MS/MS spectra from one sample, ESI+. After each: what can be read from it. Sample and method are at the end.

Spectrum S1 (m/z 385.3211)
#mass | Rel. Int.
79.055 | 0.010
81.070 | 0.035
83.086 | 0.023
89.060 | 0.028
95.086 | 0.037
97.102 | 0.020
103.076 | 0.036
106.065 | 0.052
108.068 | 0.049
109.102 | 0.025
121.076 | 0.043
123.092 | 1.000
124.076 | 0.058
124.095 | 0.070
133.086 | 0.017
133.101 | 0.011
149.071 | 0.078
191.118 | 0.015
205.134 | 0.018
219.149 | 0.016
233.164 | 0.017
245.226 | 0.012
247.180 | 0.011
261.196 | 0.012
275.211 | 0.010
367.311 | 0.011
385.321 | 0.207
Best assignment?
Likely formula C25H40N2O ([M+H]+, ion C25H41N2O+). RT 7.6 min.
Peak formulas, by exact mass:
  385.321 C25H41N2O+ precursor
  149.071 C8H9N2O+
  124.076 C7H10NO+
  123.092 C7H11N2+
  121.076 C7H9N2+
  106.065 C7H8N+

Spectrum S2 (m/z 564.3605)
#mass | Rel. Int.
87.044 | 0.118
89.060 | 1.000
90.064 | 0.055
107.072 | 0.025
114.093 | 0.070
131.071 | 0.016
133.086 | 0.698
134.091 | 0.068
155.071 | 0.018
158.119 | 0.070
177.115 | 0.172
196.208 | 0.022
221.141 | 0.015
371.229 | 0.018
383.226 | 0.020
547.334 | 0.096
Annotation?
Composition C24H54NO13+; not identified further. Likely class: Organooxygen compounds. RT 2.6 min.
Peak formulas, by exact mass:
  547.334 C24H51O13+ (NH3 lost)
  158.119 C8H16NO2+
  133.086 C6H13O3+
  89.060 C4H9O2+
  87.044 C4H7O2+

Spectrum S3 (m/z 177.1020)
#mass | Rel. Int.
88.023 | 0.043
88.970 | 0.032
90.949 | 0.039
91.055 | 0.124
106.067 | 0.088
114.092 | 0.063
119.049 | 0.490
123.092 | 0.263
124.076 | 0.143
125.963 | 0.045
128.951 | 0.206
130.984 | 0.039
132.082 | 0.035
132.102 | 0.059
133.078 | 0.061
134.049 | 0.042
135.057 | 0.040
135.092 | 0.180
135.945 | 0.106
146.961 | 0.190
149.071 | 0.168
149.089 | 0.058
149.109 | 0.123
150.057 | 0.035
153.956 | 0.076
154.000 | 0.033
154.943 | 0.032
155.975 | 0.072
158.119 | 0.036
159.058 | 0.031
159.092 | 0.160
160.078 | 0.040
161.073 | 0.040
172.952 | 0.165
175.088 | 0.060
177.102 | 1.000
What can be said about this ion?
Likely formula C10H12N2O ([M+H]+, ion C10H13N2O+). RT 1.0 min.
Candidates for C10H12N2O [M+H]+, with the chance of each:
  0.17 N-(3-amino-4-methylphenyl)prop-2-enamide, C=CC(=O)Nc1ccc(C)c(N)c1
  0.83 none of these
Peak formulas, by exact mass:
  177.102 C10H13N2O+ precursor
  160.078 C10H10NO+ (NH3 lost)
  159.092 C10H11N2+ (H2O lost)
  149.071 C8H9N2O+ (C2H4 lost)
  135.092 C8H11N2+ (C2H2O lost)
  135.057 C7H7N2O+ (C3H6 lost)
  133.078 C8H9N2+ (C2H4O lost)
  132.082 C9H10N+ (CH3NO lost)
  124.076 C7H10NO+ (C3H3N lost)
  123.092 C7H11N2+ (C3H2O lost)
  119.049 C8H7O+ (C2H6N2 lost)
  106.067 C7H8N+ (C3H5NO lost)
  91.055 C7H7+ (C3H6N2O lost)

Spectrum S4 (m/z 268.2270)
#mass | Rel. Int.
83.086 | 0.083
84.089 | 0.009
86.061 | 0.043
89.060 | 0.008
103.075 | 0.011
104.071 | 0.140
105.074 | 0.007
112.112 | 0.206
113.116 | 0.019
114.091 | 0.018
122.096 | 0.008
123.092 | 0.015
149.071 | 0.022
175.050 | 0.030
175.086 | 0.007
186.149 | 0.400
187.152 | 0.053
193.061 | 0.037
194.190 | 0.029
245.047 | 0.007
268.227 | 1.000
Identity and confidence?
Composition C16H30NO2+; not identified further. RT 3.1 min.
Peak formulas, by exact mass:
  268.227 C16H30NO2+ precursor
  194.190 C13H24N+ (C3H6O2 lost)
  186.149 C10H20NO2+ (C6H10 lost)
  114.091 C6H12NO+ (C10H18O lost)
  112.112 C7H14N+ (C9H16O2 lost)
  104.071 C4H10NO2+ (C12H20 lost)
  86.061 C4H8NO+ (C12H22O lost)
  83.086 C6H11+ (C10H19NO2 lost)

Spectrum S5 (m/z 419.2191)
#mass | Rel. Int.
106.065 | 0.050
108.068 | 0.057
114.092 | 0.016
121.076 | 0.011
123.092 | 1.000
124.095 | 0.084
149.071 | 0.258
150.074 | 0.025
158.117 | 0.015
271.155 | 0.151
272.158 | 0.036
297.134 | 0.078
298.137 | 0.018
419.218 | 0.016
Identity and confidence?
Composition C23H27N6O2+; not identified further. Likely class: Benzene and substituted derivatives. May be an in-source fragment. RT 2.7 min.
Peak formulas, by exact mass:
  419.218 C23H27N6O2+ precursor
  297.134 C16H17N4O2+ (C7H10N2 lost)
  271.155 C15H19N4O+ (C8H8N2O lost)
  149.071 C8H9N2O+
  123.092 C7H11N2+
  106.065 C7H8N+

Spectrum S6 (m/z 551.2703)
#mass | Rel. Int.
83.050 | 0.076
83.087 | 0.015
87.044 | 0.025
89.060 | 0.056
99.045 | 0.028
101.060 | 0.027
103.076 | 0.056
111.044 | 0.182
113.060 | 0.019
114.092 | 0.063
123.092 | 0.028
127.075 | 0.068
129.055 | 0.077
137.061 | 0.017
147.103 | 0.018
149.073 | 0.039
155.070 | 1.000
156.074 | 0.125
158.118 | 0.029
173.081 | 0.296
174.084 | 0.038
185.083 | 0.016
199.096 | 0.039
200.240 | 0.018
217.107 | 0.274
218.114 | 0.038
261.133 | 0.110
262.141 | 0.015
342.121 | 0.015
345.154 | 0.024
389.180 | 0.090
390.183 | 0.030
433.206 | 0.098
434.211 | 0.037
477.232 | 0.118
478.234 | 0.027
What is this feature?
Composition C25H43O13+; not identified further. This ion alone may not settle the call. RT 4.3 min.
Peak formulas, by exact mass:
  477.232 C22H37O11+ (C3H6O2 lost)
  433.206 C20H33O10+ (C5H10O3 lost)
  389.180 C18H29O9+ (C7H14O4 lost)
  261.133 C12H21O6+
  217.107 C10H17O5+
  129.055 C6H9O3+
  127.075 C7H11O2+
  111.044 C6H7O2+
  103.076 C5H11O2+
  89.060 C4H9O2+
  83.050 C5H7O+

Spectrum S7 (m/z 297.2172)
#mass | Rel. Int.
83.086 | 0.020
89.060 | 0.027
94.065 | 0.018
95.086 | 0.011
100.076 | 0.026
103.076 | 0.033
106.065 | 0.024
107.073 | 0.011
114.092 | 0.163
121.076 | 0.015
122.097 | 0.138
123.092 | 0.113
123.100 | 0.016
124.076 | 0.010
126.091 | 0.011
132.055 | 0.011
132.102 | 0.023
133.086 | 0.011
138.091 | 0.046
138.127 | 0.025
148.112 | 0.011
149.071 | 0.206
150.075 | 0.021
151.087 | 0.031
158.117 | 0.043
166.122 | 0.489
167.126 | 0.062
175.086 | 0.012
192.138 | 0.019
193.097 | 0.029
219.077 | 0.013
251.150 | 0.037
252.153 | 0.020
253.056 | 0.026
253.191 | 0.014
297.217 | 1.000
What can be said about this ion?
Composition C16H29N2O3+; not identified further. RT 2.6 min.
Peak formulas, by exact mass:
  297.217 C16H29N2O3+ precursor
  166.122 C10H16NO+ (C6H13NO2 lost)
  158.117 C8H16NO2+ (C8H13NO lost)
  151.087 C8H11N2O+ (C8H18O2 lost)
  149.071 C8H9N2O+ (C8H20O2 lost)
  138.127 C9H16N+ (C7H13NO3 lost)
  138.091 C8H12NO+ (C8H17NO2 lost)
  132.102 C6H14NO2+ (C10H15NO lost)
  123.092 C7H11N2+ (C9H18O3 lost)
  122.097 C8H12N+ (C8H17NO3 lost)
  114.092 C6H12NO+ (C10H17NO2 lost)
  106.065 C7H8N+ (C9H21NO3 lost)
  103.076 C5H11O2+ (C11H18N2O lost)
  100.076 C5H10NO+ (C11H19NO2 lost)
  83.086 C6H11+

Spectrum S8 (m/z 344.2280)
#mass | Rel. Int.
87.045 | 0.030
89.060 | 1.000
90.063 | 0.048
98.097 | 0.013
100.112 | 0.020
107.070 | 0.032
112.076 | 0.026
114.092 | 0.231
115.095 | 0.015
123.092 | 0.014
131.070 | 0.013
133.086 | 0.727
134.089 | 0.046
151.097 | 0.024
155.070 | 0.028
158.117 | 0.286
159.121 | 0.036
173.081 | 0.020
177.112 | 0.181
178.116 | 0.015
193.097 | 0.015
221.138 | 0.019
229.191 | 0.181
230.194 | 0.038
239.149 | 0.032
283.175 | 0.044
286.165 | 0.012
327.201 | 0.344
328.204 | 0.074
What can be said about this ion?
Composition C14H34NO8+; not identified further. Likely class: Organooxygen compounds. RT 1.8 min.
Peak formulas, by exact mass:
  327.201 C14H31O8+ (NH3 lost)
  283.175 C12H27O7+ (C2H7NO lost)
  177.112 C8H17O4+ (C6H17NO4 lost)
  158.117 C8H16NO2+ (C6H18O6 lost)
  133.086 C6H13O3+
  89.060 C4H9O2+

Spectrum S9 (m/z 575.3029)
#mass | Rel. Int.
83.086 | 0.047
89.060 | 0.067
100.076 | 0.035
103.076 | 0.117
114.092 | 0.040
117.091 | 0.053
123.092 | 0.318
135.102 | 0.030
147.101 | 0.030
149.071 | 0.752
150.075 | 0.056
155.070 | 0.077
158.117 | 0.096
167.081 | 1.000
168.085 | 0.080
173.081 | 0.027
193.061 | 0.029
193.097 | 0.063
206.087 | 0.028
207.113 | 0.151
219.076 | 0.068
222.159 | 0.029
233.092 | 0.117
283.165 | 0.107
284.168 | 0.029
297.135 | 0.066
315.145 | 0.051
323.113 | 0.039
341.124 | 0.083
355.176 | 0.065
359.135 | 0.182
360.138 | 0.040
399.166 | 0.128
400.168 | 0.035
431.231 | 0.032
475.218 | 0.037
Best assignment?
Likely formula C29H42N4O8 ([M+H]+, ion C29H43N4O8+). RT 4.4 min.
Peak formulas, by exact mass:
  399.166 C20H23N4O5+ (C9H20O3 lost)
  359.135 C17H19N4O5+
  283.165 C14H23N2O4+
  233.092 C12H13N2O3+
  219.076 C11H11N2O3+
  207.113 C11H15N2O2+
  193.097 C10H13N2O2+
  167.081 C8H11N2O2+
  158.117 C8H16NO2+
  149.071 C8H9N2O+
  123.092 C7H11N2+
  117.091 C6H13O2+
  103.076 C5H11O2+
  83.086 C6H11+

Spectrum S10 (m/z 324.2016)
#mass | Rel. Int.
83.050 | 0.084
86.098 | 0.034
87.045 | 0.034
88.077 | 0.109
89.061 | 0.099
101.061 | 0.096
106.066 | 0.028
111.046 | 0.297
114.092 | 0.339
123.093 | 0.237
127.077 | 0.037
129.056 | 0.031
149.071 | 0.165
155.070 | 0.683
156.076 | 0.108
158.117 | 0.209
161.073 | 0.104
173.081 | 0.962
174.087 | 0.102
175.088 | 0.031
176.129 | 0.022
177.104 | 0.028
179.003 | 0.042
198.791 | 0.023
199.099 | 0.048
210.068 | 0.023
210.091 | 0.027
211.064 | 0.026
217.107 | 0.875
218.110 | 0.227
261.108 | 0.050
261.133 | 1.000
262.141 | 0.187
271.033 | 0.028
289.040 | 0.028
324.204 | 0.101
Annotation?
Composition C14H30NO7+; not identified further. RT 2.2 min.
Peak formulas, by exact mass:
  324.204 C14H30NO7+ precursor
  261.133 C12H21O6+ (C2H9NO lost)
  158.117 C8H16NO2+ (C6H14O5 lost)
  111.046 C6H7O2+
  101.061 C5H9O2+
  89.061 C4H9O2+
  83.050 C5H7O+

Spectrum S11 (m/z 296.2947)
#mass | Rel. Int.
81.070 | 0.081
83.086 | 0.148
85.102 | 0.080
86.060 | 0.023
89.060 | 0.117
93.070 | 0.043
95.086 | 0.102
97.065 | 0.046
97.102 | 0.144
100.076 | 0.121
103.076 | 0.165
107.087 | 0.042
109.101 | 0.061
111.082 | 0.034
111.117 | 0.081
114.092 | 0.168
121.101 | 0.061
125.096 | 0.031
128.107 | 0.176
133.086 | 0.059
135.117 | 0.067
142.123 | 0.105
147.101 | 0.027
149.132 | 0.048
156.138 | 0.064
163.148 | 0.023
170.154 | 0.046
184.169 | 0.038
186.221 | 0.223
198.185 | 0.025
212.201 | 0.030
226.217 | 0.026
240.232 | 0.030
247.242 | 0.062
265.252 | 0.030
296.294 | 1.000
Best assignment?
Likely formula C19H37NO ([M+H]+, ion C19H38NO+). RT 8.0 min.
Peak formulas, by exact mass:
  296.294 C19H38NO+ precursor
  265.252 C18H33O+ (CH5N lost)
  247.242 C18H31+ (CH7NO lost)
  240.232 C15H30NO+ (C4H8 lost)
  226.217 C14H28NO+ (C5H10 lost)
  212.201 C13H26NO+ (C6H12 lost)
  198.185 C12H24NO+ (C7H14 lost)
  186.221 C12H28N+ (C7H10O lost)
  184.169 C11H22NO+ (C8H16 lost)
  170.154 C10H20NO+ (C9H18 lost)
  156.138 C9H18NO+ (C10H20 lost)
  149.132 C11H17+ (C8H21NO lost)
  142.123 C8H16NO+ (C11H22 lost)
  135.117 C10H15+ (C9H23NO lost)
  128.107 C7H14NO+ (C12H24 lost)
  125.096 C8H13O+ (C11H25N lost)
  121.101 C9H13+ (C10H25NO lost)
  114.092 C6H12NO+ (C13H26 lost)
  111.117 C8H15+ (C11H23NO lost)
  111.082 C7H11O+ (C12H27N lost)
  109.101 C8H13+ (C11H25NO lost)
  107.087 C8H11+ (C11H27NO lost)
  100.076 C5H10NO+ (C14H28 lost)
  97.102 C7H13+ (C12H25NO lost)
  97.065 C6H9O+ (C13H29N lost)
  95.086 C7H11+
  93.070 C7H9+
  86.060 C4H8NO+
  85.102 C6H13+
  83.086 C6H11+
  81.070 C6H9+

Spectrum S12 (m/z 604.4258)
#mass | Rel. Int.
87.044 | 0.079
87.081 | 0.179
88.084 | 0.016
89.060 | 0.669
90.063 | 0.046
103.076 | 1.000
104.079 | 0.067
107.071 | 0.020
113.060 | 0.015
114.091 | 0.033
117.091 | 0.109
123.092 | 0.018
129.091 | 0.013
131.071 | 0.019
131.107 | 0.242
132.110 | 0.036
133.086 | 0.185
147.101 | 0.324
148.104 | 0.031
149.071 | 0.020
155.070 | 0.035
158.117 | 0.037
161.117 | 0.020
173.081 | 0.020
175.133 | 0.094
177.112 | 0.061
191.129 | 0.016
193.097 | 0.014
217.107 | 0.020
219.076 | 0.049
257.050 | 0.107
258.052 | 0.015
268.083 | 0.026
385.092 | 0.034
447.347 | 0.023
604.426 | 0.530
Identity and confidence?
Likely formula C28H58O12 ([M+NH4]+, ion C28H62NO12+). Likely class: Organooxygen compounds. RT 3.7 min.
Peak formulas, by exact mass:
  604.426 C28H62NO12+ precursor
  257.050 C7H13O10+
  177.112 C8H17O4+
  175.133 C9H19O3+
  147.101 C7H15O3+
  133.086 C6H13O3+
  131.107 C7H15O2+
  117.091 C6H13O2+
  103.076 C5H11O2+
  89.060 C4H9O2+
  87.081 C5H11O+
  87.044 C4H7O2+

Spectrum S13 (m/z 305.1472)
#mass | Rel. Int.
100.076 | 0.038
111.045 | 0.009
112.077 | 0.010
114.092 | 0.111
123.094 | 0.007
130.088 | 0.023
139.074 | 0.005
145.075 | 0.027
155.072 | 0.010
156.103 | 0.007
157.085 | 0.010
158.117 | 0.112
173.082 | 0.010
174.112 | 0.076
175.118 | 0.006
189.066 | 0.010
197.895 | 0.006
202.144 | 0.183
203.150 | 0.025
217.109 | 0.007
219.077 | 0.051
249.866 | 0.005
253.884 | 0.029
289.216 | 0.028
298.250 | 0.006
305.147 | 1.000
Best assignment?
Likely formula C14H22N2O4 ([M+Na]+, ion C14H22N2NaO4+). Likely class: Benzene and substituted derivatives. This ion alone may not settle the call. RT 1.7 min.
Peak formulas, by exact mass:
  305.147 C14H22N2NaO4+ precursor
  202.144 C10H20NO3+ (C4H2NNaO lost)
  189.066 C8H10N2NaO2+ (C6H12O2 lost)
  174.112 C8H16NO3+ (C6H6NNaO lost)
  158.117 C8H16NO2+ (C6H6NNaO2 lost)
  156.103 C8H14NO2+ (C6H8NNaO2 lost)
  130.088 C6H12NO2+ (C8H10NNaO2 lost)
  114.092 C6H12NO+ (C8H10NNaO3 lost)
  112.077 C6H10NO+ (C8H12NNaO3 lost)
  111.045 C6H7O2+ (C8H15N2NaO2 lost)
  100.076 C5H10NO+

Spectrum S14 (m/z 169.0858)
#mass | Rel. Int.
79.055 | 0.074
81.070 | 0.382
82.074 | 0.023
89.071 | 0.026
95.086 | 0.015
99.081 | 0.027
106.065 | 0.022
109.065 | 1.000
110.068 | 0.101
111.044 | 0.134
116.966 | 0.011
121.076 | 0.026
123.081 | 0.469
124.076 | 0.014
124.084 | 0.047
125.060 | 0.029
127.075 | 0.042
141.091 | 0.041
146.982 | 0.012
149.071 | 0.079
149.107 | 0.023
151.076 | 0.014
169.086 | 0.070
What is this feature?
Likely formula C9H12O3 ([M+H]+, ion C9H13O3+). RT 1.9 min.
Candidates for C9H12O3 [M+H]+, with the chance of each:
  0.13 3-methyl-2-(3-oxobutyl)-2H-furan-5-one, CC(=O)CCC1OC(=O)C=C1C
  0.05 3,5-dimethyl-5-(2-oxopropyl)furan-2-one, CC(=O)CC1(C)C=C(C)C(=O)O1
  0.04 CC(=O)CCC1=C(C)COC1=O (in silico)
  0.78 none of these
Peak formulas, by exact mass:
  169.086 C9H13O3+ precursor
  141.091 C8H13O2+ (CO lost)
  127.075 C7H11O2+ (C2H2O lost)
  123.081 C8H11O+ (CH2O2 lost)
  111.044 C6H7O2+ (C3H6O lost)
  109.065 C7H9O+ (C2H4O2 lost)
  81.070 C6H9+ (C3H4O3 lost)
  79.055 C6H7+ (C3H6O3 lost)

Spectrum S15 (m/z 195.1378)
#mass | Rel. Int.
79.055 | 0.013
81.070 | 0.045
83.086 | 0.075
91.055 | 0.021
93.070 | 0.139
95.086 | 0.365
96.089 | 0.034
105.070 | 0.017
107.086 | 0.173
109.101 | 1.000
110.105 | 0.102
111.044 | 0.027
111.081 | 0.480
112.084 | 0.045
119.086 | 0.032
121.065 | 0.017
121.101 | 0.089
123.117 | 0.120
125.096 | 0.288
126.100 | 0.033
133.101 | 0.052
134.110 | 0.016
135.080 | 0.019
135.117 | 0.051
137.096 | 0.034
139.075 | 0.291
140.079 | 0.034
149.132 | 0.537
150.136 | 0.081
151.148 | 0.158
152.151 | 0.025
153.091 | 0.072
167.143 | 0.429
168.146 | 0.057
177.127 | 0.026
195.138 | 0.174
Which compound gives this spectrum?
Likely formula C12H18O2 ([M+H]+, ion C12H19O2+). RT 5.0 min.
Peak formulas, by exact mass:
  195.138 C12H19O2+ precursor
  167.143 C11H19O+ (CO lost)
  153.091 C9H13O2+ (C3H6 lost)
  151.148 C11H19+ (CO2 lost)
  149.132 C11H17+ (CH2O2 lost)
  139.075 C8H11O2+ (C4H8 lost)
  135.117 C10H15+ (C2H4O2 lost)
  133.101 C10H13+ (C2H6O2 lost)
  125.096 C8H13O+ (C4H6O lost)
  123.117 C9H15+ (C3H4O2 lost)
  121.101 C9H13+ (C3H6O2 lost)
  111.081 C7H11O+ (C5H8O lost)
  109.101 C8H13+ (C4H6O2 lost)
  107.086 C8H11+ (C4H8O2 lost)
  95.086 C7H11+ (C5H8O2 lost)
  93.070 C7H9+ (C5H10O2 lost)
  83.086 C6H11+ (C6H8O2 lost)
  81.070 C6H9+ (C6H10O2 lost)

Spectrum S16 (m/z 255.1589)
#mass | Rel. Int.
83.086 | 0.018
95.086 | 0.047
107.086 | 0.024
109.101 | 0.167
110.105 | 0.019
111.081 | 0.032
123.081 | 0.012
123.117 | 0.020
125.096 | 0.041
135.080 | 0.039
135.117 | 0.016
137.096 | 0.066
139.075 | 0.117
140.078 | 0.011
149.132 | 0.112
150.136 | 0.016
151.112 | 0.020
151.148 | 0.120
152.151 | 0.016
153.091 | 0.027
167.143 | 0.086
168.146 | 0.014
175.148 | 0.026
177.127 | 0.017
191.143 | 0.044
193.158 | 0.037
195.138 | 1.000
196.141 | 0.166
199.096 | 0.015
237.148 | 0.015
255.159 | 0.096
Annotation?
Composition C14H23O4+; not identified further. RT 4.5 min.
Peak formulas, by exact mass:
  255.159 C14H23O4+ precursor
  195.138 C12H19O2+ (C2H4O2 lost)
  191.143 C13H19O+ (CH2O2 + H2O lost)
  167.143 C11H19O+ (C3H4O3 lost)
  151.148 C11H19+ (C3H4O4 lost)
  149.132 C11H17+ (C3H6O4 lost)
  139.075 C8H11O2+ (C6H12O2 lost)
  137.096 C9H13O+ (C5H10O3 lost)
  125.096 C8H13O+ (C6H10O3 lost)
  109.101 C8H13+ (C6H10O4 lost)
  95.086 C7H11+ (C7H12O4 lost)

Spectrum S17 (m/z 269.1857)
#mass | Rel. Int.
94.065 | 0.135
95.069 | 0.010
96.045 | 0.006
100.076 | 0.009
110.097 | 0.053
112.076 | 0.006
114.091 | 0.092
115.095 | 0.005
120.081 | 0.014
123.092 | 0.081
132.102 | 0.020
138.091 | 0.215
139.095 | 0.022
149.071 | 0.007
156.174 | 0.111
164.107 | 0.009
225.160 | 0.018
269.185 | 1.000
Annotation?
Composition C14H25N2O3+; not identified further. RT 1.2 min.
Peak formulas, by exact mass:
  269.185 C14H25N2O3+ precursor
  225.160 C12H21N2O2+ (C2H4O lost)
  164.107 C10H14NO+ (C4H11NO2 lost)
  156.174 C10H22N+ (C4H3NO3 lost)
  138.091 C8H12NO+ (C6H13NO2 lost)
  132.102 C6H14NO2+ (C8H11NO lost)
  123.092 C7H11N2+ (C7H14O3 lost)
  120.081 C8H10N+ (C6H15NO3 lost)
  114.091 C6H12NO+ (C8H13NO2 lost)
  110.097 C7H12N+ (C7H13NO3 lost)
  94.065 C6H8N+ (C8H17NO3 lost)

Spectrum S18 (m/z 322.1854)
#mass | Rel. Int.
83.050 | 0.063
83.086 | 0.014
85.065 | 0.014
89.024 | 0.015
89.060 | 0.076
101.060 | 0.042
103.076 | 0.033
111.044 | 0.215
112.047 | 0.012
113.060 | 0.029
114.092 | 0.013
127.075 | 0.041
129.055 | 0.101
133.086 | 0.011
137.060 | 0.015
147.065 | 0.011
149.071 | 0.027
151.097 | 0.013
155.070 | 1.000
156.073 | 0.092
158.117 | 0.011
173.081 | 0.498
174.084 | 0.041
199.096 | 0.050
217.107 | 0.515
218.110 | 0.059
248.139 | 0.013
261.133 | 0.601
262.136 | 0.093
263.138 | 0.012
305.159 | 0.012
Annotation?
Likely formula C14H24O7 ([M+NH4]+, ion C14H28NO7+). RT 3.5 min.
Candidates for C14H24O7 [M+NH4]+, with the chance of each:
  0.52 1,4,7,10,13-pentaoxacyclononadecane-14,19-dione, O=C1CCCCC(=O)OCCOCCOCCOCCO1
  0.48 none of these
Peak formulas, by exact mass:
  261.133 C12H21O6+ (C2H7NO lost)
  217.107 C10H17O5+ (C4H11NO2 lost)
  129.055 C6H9O3+ (C8H19NO4 lost)
  127.075 C7H11O2+ (C7H17NO5 lost)
  111.044 C6H7O2+
  101.060 C5H9O2+
  89.060 C4H9O2+
  83.050 C5H7O+

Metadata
Species: Homo sapiens
Acquired on: Q Exactive
Study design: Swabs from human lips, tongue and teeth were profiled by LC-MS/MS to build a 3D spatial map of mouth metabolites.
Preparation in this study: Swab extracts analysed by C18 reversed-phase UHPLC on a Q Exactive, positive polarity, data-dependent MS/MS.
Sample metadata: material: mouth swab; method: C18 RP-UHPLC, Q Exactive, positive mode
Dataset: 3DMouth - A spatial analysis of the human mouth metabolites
Keywords: Human, Swab, Mouth, Teeth
MassIVE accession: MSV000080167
